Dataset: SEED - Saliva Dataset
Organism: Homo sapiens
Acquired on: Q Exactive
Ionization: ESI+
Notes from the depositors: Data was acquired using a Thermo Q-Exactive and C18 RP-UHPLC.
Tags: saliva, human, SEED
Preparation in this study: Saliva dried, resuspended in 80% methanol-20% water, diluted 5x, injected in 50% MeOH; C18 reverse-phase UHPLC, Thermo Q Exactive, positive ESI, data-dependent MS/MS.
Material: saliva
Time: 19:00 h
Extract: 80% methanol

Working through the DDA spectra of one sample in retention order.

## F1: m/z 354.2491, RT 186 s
# ++++ [>50%]
87.0443 [C4H7O2+]
# +++ [20-50%]
89.0600 [C4H9O2+],101.0598 [C5H9O2+]
# ++ [5-20%]
57.0473,59.0495 [C3H7O+],70.0656,78.0581,92.0314,107.0194,133.0860 [C6H13O3+],266.0090
What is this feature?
C16H36NO7+; most likely C16H32O7 as [M+NH4]+. No structure assigned.

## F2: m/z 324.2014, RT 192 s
# ++++ [>50%]
89.0598 [C4H9O2+],103.0390 [C4H7O3+]
# +++ [20-50%]
59.0496 [C3H7O+],87.0443 [C4H7O2+],101.0598 [C5H9O2+],117.0547 [C5H9O3+],133.0860 [C6H13O3+]
# ++ [5-20%]
60.9342,70.0654,85.0646 [C5H9O+],103.0753 [C5H11O2+],147.0654 [C6H11O4+],147.1019 [C7H15O3+],156.9525,307.1727
# + [<5%]
61.0054
What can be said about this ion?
The ion is best explained as C14H30NO7+.

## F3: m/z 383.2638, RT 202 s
# ++++ [>50%]
59.0496 [C3H7O+],89.0598 [C4H9O2+],103.0754 [C5H11O2+]
# +++ [20-50%]
101.0598 [C5H9O2+],133.0860 [C6H13O3+],147.1019 [C7H15O3+]
# ++ [5-20%]
70.0655,73.0287 [C3H5O2+],87.0443 [C4H7O2+],117.0912 [C6H13O2+],161.1176 [C8H17O3+]
# + [<5%]
91.9109,191.1270 [C9H19O4+]
What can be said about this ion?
C18H39O8+; most likely C18H38O8 as [M+H]+. No structure assigned. Class: Organooxygen compounds.

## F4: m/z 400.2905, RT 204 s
# ++++ [>50%]
59.0496 [C3H7O+],89.0598 [C4H9O2+],133.0861 [C6H13O3+]
# +++ [20-50%]
87.0442 [C4H7O2+],101.0597 [C5H9O2+],103.0753 [C5H11O2+],147.1018 [C7H15O3+]
# ++ [5-20%]
70.0653,191.1275 [C9H19O4+],330.2287 [C17H32NO5+ (CH10O3 lost)],341.7496,354.1425,391.1625
# + [<5%]
57.0142,75.9088,90.1211,117.0910 [C6H13O2+]
What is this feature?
C18H42NO8+; most likely C18H38O8 as [M+NH4]+. No structure assigned. Class: Organooxygen compounds.

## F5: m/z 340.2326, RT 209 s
# ++++ [>50%]
87.0441 [C4H7O2+],101.0598 [C5H9O2+]
# ++ [5-20%]
59.0497 [C3H7O+],89.0598 [C4H9O2+],285.0316
Which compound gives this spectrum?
C15H34NO7+; most likely C15H30O7 as [M+NH4]+. No structure assigned.

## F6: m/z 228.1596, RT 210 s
# ++++ [>50%]
228.1596 [C12H22NO3+ precursor]
# +++ [20-50%]
70.0655 [C4H8N+],98.0601 [C5H8NO+],210.1491 [C12H20NO2+ (H2O lost)]
# ++ [5-20%]
88.0758 [C4H10NO+],95.0856 [C7H11+],114.0550 [C5H8NO2+],123.0804 [C8H11O+]
# + [<5%]
97.1007 [C7H13+],108.0808 [C7H10N+],150.1282 [C10H16N+ (C2H6O3 lost)],167.1307,192.1381 [C12H18NO+ (2 H2O lost)],200.1644 [C11H22NO2+ (CO lost)],211.1519
Best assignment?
The ion is C12H22NO3+.

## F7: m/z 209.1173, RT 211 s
# ++++ [>50%]
191.1064 [C12H15O2+ (H2O lost)],209.1171 [C12H17O3+ precursor]
# +++ [20-50%]
81.0701 [C6H9+],93.0700 [C7H9+],111.0442 [C6H7O2+ (C6H10O lost)],149.0598 [C9H9O2+ (C3H8O lost)],163.1120 [C11H15O+ (CH2O2 lost)]
# ++ [5-20%]
55.0184,67.0546 [C5H7+],79.0546 [C6H7+],83.0493 [C5H7O+],93.0337 [C6H5O+],99.0440 [C5H7O2+],105.0700 [C8H9+],107.0855 [C8H11+],109.0646 [C7H9O+],109.1009 [C8H13+],111.0805 [C7H11O+ (C5H6O2 lost)],121.0647 [C8H9O+ (C4H8O2 lost)],121.1013 [C9H13+ (C3H4O3 lost)],125.0600 [C7H9O2+ (C5H8O lost)],131.0863 [C10H11+ (C2H6O3 lost)],135.1170 [C10H15+ (C2H2O3 lost)],145.1013,149.0964 [C10H13O+ (C2H4O2 lost)],153.1275,173.0957 [C12H13O+ (2 H2O lost)],181.1226,186.9655
# + [<5%]
55.0547 [C4H7+],91.0546,95.0857 [C7H11+],97.0652 [C6H9O+],117.0704 [C9H9+ (C3H8O3 lost)],153.0915 [C9H13O2+ (C3H4O lost)],192.1048
What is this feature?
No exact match. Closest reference: 5-(6-Methyl-6-hydroxyheptyl)furan-2(5H)-one, CC(C)(O)CCCCCC1C=CC(=O)O1 ([M+H-H2O]+ 195.1380), shifted by +13.9793 (+O -H2). That gives C12H17O3+. The scaffold is a hypothesis.

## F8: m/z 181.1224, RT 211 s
# ++++ [>50%]
111.0806 [C7H11O+ (C4H6O lost)],163.1117 [C11H15O+ (H2O lost)],181.1219 [C11H17O2+ precursor]
# +++ [20-50%]
67.0546 [C5H7+],79.0544 [C6H7+],81.0700 [C6H9+],83.0492 [C5H7O+ (C6H10O lost)],93.0700 [C7H9+ (C4H8O2 lost)],97.0649 [C6H9O+ (C5H8O lost)],107.0857 [C8H11+ (C3H6O2 lost)],121.1013 [C9H13+ (C2H4O2 lost)],135.1168 [C10H15+ (CH2O2 lost)],145.1012 [C11H13+ (2 H2O lost)],176.9809
# ++ [5-20%]
55.0183 [C3H3O+],69.0703 [C5H9+],83.0857 [C6H11+ (C5H6O2 lost)],91.0543 [C7H7+ (C4H10O2 lost)],95.0491 [C6H7O+ (C5H10O lost)],107.0486 [C7H7O+ (C4H10O lost)],109.0646 [C7H9O+ (C4H8O lost)],111.0437 [C6H7O2+ (C5H10 lost)],116.9718,119.0853 [C9H11+ (C2H6O2 lost)],121.0648 [C8H9O+ (C3H8O lost)],123.0806 [C8H11O+ (C3H6O lost)],135.0809 [C9H11O+ (C2H6O lost)],140.0681,149.0598,153.0907 [C9H13O2+ (C2H4 lost)],153.1276 [C10H17O+ (CO lost)]
# + [<5%]
55.0548 [C4H7+],57.0339 [C3H5O+],71.0491 [C4H7O+],99.0443 [C5H7O2+ (C6H10 lost)],104.9484
Annotation?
The ion is C11H17O2+.

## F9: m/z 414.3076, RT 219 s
# ++++ [>50%]
59.0496 [C3H7O+],87.0442 [C4H7O2+],89.0599 [C4H9O2+]
# +++ [20-50%]
103.0754 [C5H11O2+],133.0859 [C6H13O3+]
# ++ [5-20%]
58.0417,59.0237,70.0657,71.9398,73.0288 [C3H5O2+],101.0598 [C5H9O2+],102.0676,117.0910 [C6H13O2+],147.1020 [C7H15O3+],177.1124 [C8H17O4+],181.0251,205.0668,231.2165
# + [<5%]
65.0857
Annotation?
C19H44NO8+; most likely C19H40O8 as [M+NH4]+. No structure assigned. Class: Organooxygen compounds.
Structure candidates for C19H40O8 [M+NH4]+, most likely first: CC(CO)OCC(C)OCC(C)OCC(C)OCC(C)OCCOCCO (in silico), p=8%; CC(O)COC(C)COC(C)COC(C)COC(C)COCCOCCO (in silico), p=3%; other, p=89%

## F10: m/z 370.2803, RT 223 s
# ++++ [>50%]
59.0497 [C3H7O+],73.0651 [C4H9O+],89.0599 [C4H9O2+],117.0911 [C6H13O2+],131.1065 [C7H15O2+]
# +++ [20-50%]
87.0806 [C5H11O+],103.0754 [C5H11O2+],133.0860 [C6H13O3+],147.1013 [C7H15O3+]
# ++ [5-20%]
69.0703 [C5H9+],161.1188,175.1337 [C9H19O3+],189.1506,205.1796 [C11H25O3+],282.2469,353.2533 [C17H37O7+ (NH3 lost)]
# + [<5%]
87.0441 [C4H7O2+]
Best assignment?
C17H40NO7+; most likely C17H36O7 as [M+NH4]+. No structure assigned. Class: Organooxygen compounds.
Structure candidates for C17H36O7 [M+NH4]+, most likely first: CCCOCCOCCOCCOCCOCCOCCOCC, p=13%; other, p=87%

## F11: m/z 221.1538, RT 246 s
# ++++ [>50%]
161.1326 [C12H17+ (C2H4O2 lost)]
# +++ [20-50%]
119.0857 [C9H11+],121.1013 [C9H13+],133.1010 [C10H13+ (C4H8O2 lost)],203.1431 [C14H19O+ (H2O lost)],221.1534 [C14H21O2+ precursor]
# ++ [5-20%]
81.0701 [C6H9+],93.0700 [C7H9+],95.0858 [C7H11+],105.0700 [C8H9+],107.0855 [C8H11+],159.1172 [C12H15+ (C2H6O2 lost)],161.0961 [C11H13O+ (C3H8O lost)],163.1117 [C11H15O+ (C3H6O lost)],165.0913 [C10H13O2+ (C4H8 lost)],175.1486 [C13H19+ (CH2O2 lost)],185.1328 [C14H17+ (2 H2O lost)]
# + [<5%]
69.0340 [C4H5O+],69.0702 [C5H9+],79.0544 [C6H7+],85.0650 [C5H9O+],90.9767,91.0544 [C7H7+],113.0599 [C6H9O2+],135.1165 [C10H15+ (C4H6O2 lost)],145.1012 [C11H13+ (C3H8O2 lost)],147.1168 [C11H15+ (C3H6O2 lost)]
Identity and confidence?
C14H21O2+; most likely C14H20O2 as [M+H]+. No structure assigned.

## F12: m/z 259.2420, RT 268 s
# ++++ [>50%]
259.2421 [C19H31+ precursor]
# +++ [20-50%]
95.0857 [C7H11+],109.1014 [C8H13+],116.0710,121.1012 [C9H13+],123.1169 [C9H15+],203.1797 [C15H23+ (C4H8 lost)]
# ++ [5-20%]
69.0702 [C5H9+],73.0288,81.0701 [C6H9+],83.0856 [C6H11+],91.9121,93.0701 [C7H9+],105.0699 [C8H9+],107.0856 [C8H11+],119.0857 [C9H11+],133.1013 [C10H13+],135.1168 [C10H15+],137.1320 [C10H17+],147.1165 [C11H15+],149.1328 [C11H17+],159.1167 [C12H15+],161.1329 [C12H17+ (C7H14 lost)],163.1479 [C12H19+ (C7H12 lost)],175.1478 [C13H19+ (C6H12 lost)],177.1644 [C13H21+ (C6H10 lost)],189.1643 [C14H21+ (C5H10 lost)],214.1230
# + [<5%]
50.9171,89.9379,97.1017 [C7H13+],164.0310
What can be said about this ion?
The ion is C19H31+.

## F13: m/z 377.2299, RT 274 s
# ++++ [>50%]
219.1359 [C12H20NaO2+],359.2197 [C20H32NaO4+ (H2O lost)],377.2303 [C20H34NaO5+ precursor]
# +++ [20-50%]
341.2092
# ++ [5-20%]
165.0523 [C7H10NaO3+],360.2235
# + [<5%]
220.1395,297.2188 [C19H30NaO+ (CH4O4 lost)],342.2124
Best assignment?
C20H34NaO5+; most likely C20H34O5 as [M+Na]+. No structure assigned. Class: Prenol lipids.
Structure candidates for C20H34O5 [M+Na]+, most likely first: CC(=O)CCC(C=CC(C)(O)CC(O)C=C(C)CCC(=O)O)C(C)C, p=19%; other, p=81%

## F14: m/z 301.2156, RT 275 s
# ++++ [>50%]
301.2166 [C20H29O2+ precursor]
# +++ [20-50%]
145.1009 [C11H13+],187.1486 [C14H19+]
# ++ [5-20%]
67.0546 [C5H7+],69.0702 [C5H9+],71.0495 [C4H7O+],81.0702 [C6H9+],83.0855 [C6H11+],95.0857 [C7H11+],99.0443 [C5H7O2+],109.1011 [C8H13+],121.1012 [C9H13+],131.0860 [C10H11+],159.1172 [C12H15+],161.1326 [C12H17+],171.1170 [C13H15+],173.1328 [C13H17+],175.1116 [C12H15O+],185.1320 [C14H17+],199.1477 [C15H19+],201.1638 [C15H21+],213.1263,213.1637 [C16H21+ (C4H8O2 lost)],227.1433 [C16H19O+ (C4H10O lost)],241.1965,245.1542 [C16H21O2+ (C4H8 lost)],283.2051 [C20H27O+ (H2O lost)]
# + [<5%]
101.0597 [C5H9O2+],105.0698 [C8H9+],107.0857 [C8H11+],157.1015 [C12H13+],183.1154,209.1320,225.1643 [C17H21+ (C3H8O2 lost)],259.2677,265.1952 [C20H25+ (2 H2O lost)]
Best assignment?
The ion is C20H29O2+.

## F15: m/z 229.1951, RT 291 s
# ++++ [>50%]
229.1951 [C17H25+ precursor]
# +++ [20-50%]
145.1015 [C11H13+ (C6H12 lost)],147.1169 [C11H15+ (C6H10 lost)],159.1176 [C12H15+ (C5H10 lost)],173.1327 [C13H17+ (C4H8 lost)],187.1481 [C14H19+ (C3H6 lost)]
# ++ [5-20%]
59.0496,69.0702 [C5H9+],81.0338,81.0700 [C6H9+],93.0699 [C7H9+],95.0857 [C7H11+],105.0698 [C8H9+],107.0857 [C8H11+],109.0284,109.1014 [C8H13+],119.0857 [C9H11+],121.1011 [C9H13+],131.0859 [C10H11+ (C7H14 lost)],133.1007 [C10H13+ (C7H12 lost)],135.1170 [C10H15+ (C7H10 lost)],141.0549
# + [<5%]
73.0288,79.0544 [C6H7+],83.0856 [C6H11+],91.0541 [C7H7+],95.0492,103.0751,109.0647,123.1164 [C9H15+],161.1326 [C12H17+ (C5H8 lost)],171.0657,171.1183
What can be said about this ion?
The ion is C17H25+.

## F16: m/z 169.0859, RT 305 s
# ++++ [>50%]
169.0861 [C9H13O3+ precursor]
# ++ [5-20%]
67.0546 [C5H7+],95.0856 [C7H11+ (C2H2O3 lost)],97.0284 [C5H5O2+ (C4H8O lost)],109.0650 [C7H9O+ (C2H4O2 lost)],111.0443 [C6H7O2+ (C3H6O lost)],123.0806 [C8H11O+ (CH2O2 lost)],126.0552,128.9509,146.9615,154.0625 [C8H10O3+•]
# + [<5%]
55.0548 [C4H7+],59.0495 [C3H7O+],69.0338 [C4H5O+],70.9579,71.0497 [C4H7O+ (C5H6O2 lost)],79.0545 [C6H7+ (C3H6O3 lost)],81.0336 [C5H5O+ (C4H8O2 lost)],81.0699 [C6H9+ (C3H4O3 lost)],83.0494 [C5H7O+ (C4H6O2 lost)],83.0858 [C6H11+ (C3H2O3 lost)],85.0648 [C5H9O+ (C4H4O2 lost)],88.9686,92.0494,95.0490 [C6H7O+ (C3H6O2 lost)],98.0599,99.0439 [C5H7O2+ (C4H6O lost)],105.0700 [C8H9+ (CH2O2 + H2O lost)],109.0284 [C6H5O2+ (C3H8O lost)],109.1016,123.0439 [C7H7O2+ (C2H6O lost)],123.1167,125.0594 [C7H9O2+ (C2H4O lost)],127.0582,137.0597 [C8H9O2+ (CH4O lost)],141.0546 [C7H9O3+ (C2H4 lost)]
Best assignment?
C9H13O3+; most likely C9H12O3 as [M+H]+. No structure assigned.

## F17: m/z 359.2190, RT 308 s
# ++++ [>50%]
359.2195 [C20H32NaO4+ precursor]
# +++ [20-50%]
219.1357 [C12H20NaO2+]
# ++ [5-20%]
341.2107
# + [<5%]
91.9142,126.8766,297.2184 [C19H30NaO+ (CH2O3 lost)]
Best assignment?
C20H32NaO4+; most likely C20H32O4 as [M+Na]+. No structure assigned.

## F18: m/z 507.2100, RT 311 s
# ++++ [>50%]
141.0547 [C7H9O3+],155.0702 [C8H11O3+]
# +++ [20-50%]
81.0338 [C5H5O+],85.0285 [C4H5O2+],97.0649 [C6H9O+],99.0441 [C5H7O2+],109.0286 [C6H5O2+],111.0440 [C6H7O2+],113.0596 [C6H9O2+],139.0392 [C7H7O3+]
# ++ [5-20%]
50.9036,53.0390 [C4H5+],63.9551,69.0339 [C4H5O+],71.0495 [C4H7O+],87.0440 [C4H7O2+],95.0493 [C6H7O+],117.8747,125.0598 [C7H9O2+],127.0387 [C6H7O3+],127.0754 [C7H11O2+],173.0820
Which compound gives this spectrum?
The ion is C22H35O13+.
